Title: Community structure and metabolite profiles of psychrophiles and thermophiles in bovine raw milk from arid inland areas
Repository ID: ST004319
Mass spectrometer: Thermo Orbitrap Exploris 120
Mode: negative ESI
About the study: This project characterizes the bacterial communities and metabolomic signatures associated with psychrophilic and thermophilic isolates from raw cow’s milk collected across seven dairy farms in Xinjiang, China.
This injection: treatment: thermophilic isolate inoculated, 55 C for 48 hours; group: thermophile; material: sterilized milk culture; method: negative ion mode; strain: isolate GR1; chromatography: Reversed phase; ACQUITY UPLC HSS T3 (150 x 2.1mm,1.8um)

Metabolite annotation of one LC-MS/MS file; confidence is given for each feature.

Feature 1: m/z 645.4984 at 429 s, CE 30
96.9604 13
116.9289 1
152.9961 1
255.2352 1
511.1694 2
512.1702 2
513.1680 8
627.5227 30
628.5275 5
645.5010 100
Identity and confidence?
No confident match or formula.

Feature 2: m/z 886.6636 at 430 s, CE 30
101.0249 33 C4H5O3-
113.0249 16 C5H5O3-
116.9288 23
119.0355 24 C4H7O4-
241.0139 13
283.2657 14 C18H35O2-
303.2343 13 C20H31O2-
436.3807 100 C27H50NO3-
437.3832 14
678.6074 16 C42H80NO5-
Which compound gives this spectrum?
Ion formula C49H92NO12-; adduct and structure open. Likely class: Sphingolipids.

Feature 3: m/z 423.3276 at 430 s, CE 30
205.1603 24 C14H21O-
206.1635 5
340.1316 1
354.1466 1
355.1524 1
409.1991 2
423.3283 100 C29H43O2- precursor
What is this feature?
Ion C29H43O2-, likely [M-H]- of C29H44O2; structure open. Likely class: Benzene and substituted derivatives.
Structure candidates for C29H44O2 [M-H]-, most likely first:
  CC(C)(C)c1cc(Cc2cc(C(C)(C)C)cc(C(C)(C)C)c2O)c(O)c(C(C)(C)C)c1, p=0.20
  Antioxidant 702, CC(C)(C)c1cc(Cc2cc(C(C)(C)C)c(O)c(C(C)(C)C)c2)cc(C(C)(C)C)c1O, p=0.08
  CC(C)(C)CC(C)(C)c1ccc(O)c(Cc2cc(C(C)(C)CC(C)(C)C)ccc2O)c1, p=0.07
  CC(C)(C)c1cc(O)c(Cc2c(O)cc(C(C)(C)C)cc2C(C)(C)C)c(C(C)(C)C)c1, p=0.05
  none of these, p=0.60

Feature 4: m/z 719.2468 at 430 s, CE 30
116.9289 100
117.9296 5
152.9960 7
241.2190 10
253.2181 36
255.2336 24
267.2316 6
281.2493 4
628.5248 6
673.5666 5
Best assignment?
Unknown.

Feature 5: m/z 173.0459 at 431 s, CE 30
59.0141 9 C2H3O2-
67.0555 10 C5H7-
85.0297 42 C4H5O2- (loss of C3H4O3)
101.0246 21 C4H5O3- (loss of C3H4O2)
111.0456 70 C6H7O2- (loss of CH2O3)
129.0196 36 C5H5O4- (loss of C2H4O)
129.0559 72 C6H9O3- (loss of CO2)
145.0515 21 C6H9O4- (loss of CO)
154.9483 20
173.0461 100 C7H9O5- precursor
Which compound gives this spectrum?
Ion C7H9O5-, likely [M-H]- of C7H10O5; structure open.
Structure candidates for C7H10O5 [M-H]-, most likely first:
  2-Oxoheptanedioic acid, O=C(O)CCCCC(=O)C(=O)O, p=0.30
  C=C(C(=O)O)C(O)CCC(=O)O (in silico), p=0.05
  2-(2-oxoethyl)pentanedioic acid, O=CCC(CCC(=O)O)C(=O)O, p=0.04
  O=C(O)CCC1OC(=O)CC1O (in silico), p=0.03
  none of these, p=0.58

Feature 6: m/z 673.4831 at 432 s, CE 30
78.9593 26 O3P-
152.9962 65 C3H6O5P-
255.2336 100 C16H31O2-
256.2368 16
281.2493 89 C18H33O2-
282.2534 6
391.2250 9 C19H36O6P-
409.2380 7 C19H38O7P-
417.2417 6 C21H38O6P-
673.4900 7 C37H70O8P- precursor
What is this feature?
Head-group and chain ions give phosphatidic acid: PA 16:0_18:1, C37H71O8P, [M-H]-. Chain lengths come from the fragments; sn-positions and double-bond positions are open.

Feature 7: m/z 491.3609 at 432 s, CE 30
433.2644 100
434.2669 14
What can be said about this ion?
No annotation.

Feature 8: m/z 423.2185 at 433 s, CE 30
205.1603 53 C14H21O-
272.0691 7 C15H12O5-•
287.0945 5 C16H15O5-
311.1313 3
326.1557 5
339.1252 4 C20H19O5- (loss of C6H12)
354.1488 15 C21H22O5-•
393.1727 3 C24H25O5- (loss of C2H6)
408.1958 16 C25H28O5-•
423.2198 100 C26H31O5- precursor
Annotation?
Ion C26H31O5-, likely [M-H]- of C26H32O5; structure open.
